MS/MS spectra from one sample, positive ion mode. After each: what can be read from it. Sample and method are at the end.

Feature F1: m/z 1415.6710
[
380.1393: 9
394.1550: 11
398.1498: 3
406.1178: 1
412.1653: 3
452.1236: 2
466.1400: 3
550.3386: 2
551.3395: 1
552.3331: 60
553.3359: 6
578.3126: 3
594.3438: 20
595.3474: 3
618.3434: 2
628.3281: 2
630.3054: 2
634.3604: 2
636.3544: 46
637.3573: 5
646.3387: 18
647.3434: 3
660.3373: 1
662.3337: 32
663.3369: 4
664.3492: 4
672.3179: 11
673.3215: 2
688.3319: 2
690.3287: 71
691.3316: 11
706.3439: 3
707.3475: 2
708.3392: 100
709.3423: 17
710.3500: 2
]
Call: Unassigned. Retention time: 450 s.

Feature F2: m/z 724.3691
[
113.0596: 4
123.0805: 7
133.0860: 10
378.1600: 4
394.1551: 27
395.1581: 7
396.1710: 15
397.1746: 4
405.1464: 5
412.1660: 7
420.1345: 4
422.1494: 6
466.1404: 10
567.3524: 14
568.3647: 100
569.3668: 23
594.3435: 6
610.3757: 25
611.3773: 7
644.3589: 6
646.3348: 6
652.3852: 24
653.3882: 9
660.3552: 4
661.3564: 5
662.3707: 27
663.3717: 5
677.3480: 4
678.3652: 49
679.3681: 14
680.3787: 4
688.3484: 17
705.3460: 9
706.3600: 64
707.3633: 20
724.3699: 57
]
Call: Formula only (level 4): C42H50FN5O3S, [M+H]+. Retention time: 453 s.
Assigned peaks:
123.0805 C8H11O+
412.1660 C25H22N3O3+
420.1345 C26H18N3O3+
422.1494 C26H20N3O3+
610.3757 C37H48N5O3+
652.3852 C40H51FN5S+ loss of C2O3
660.3552 C41H47FN5S+ loss of CH2O2 + H2O
662.3707 C41H49FN5S+ loss of CH2O3
678.3652 C41H49FN5OS+ loss of CH2O2
680.3787 C41H51FN5OS+ loss of CO2
688.3484 C42H47FN5OS+ loss of 2 H2O
706.3600 C42H49FN5O2S+ loss of H2O
724.3699 C42H51FN5O3S+ (precursor)

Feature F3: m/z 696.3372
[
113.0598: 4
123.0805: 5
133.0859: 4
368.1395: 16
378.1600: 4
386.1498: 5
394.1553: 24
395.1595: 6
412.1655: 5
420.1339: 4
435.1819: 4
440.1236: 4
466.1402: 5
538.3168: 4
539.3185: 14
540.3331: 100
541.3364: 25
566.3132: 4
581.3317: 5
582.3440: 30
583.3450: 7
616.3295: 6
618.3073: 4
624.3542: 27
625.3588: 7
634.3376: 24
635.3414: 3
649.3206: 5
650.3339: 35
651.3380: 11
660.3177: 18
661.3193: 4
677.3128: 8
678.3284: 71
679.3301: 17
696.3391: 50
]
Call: Formula C37H44F3N5O5 ([M+H]+), rings plus double bonds: 17. No structure assigned. Retention time: 458 s.
Assigned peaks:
123.0805 C8H11O+
386.1498 C23H20N3O3+
624.3542 C35H45F3N5O2+ loss of C2O3
634.3376 C36H43F3N5O2+ loss of CH2O3
649.3206 C36H43F2N4O5+ loss of CH2FN
650.3339 C36H43F3N5O3+ loss of CH2O2
660.3177 C37H41F3N5O3+ loss of 2 H2O
678.3284 C37H43F3N5O4+ loss of H2O
696.3391 C37H45F3N5O5+ (precursor)

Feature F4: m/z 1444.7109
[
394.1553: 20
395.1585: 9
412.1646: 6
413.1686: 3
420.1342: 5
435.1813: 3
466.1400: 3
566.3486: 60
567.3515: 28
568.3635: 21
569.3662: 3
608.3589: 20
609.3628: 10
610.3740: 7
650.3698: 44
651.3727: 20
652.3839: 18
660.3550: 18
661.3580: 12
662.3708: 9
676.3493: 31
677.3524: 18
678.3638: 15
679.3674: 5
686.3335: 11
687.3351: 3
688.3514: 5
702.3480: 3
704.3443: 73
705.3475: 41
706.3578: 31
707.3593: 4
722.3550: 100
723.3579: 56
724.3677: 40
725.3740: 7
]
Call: Unassigned. Retention time: 462 s.

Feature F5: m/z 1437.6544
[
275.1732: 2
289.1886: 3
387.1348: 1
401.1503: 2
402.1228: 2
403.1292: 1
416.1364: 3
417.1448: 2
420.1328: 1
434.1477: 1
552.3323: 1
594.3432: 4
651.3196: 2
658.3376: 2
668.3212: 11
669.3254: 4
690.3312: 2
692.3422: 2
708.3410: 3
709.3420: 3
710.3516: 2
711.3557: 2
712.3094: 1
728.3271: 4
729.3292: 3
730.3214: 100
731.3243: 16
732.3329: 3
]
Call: No annotation. Retention time: 450 s.

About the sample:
Sample origin: Pedobacter sp. CF074
Acquired on: Q Exactive
Strain: Pedobacter sp. CF074
Material: culture supernatant
Method: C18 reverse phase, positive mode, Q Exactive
Medium: R2A
Extract: methanol-water (1:1)
Title: Populus trees 153 microbial isolates
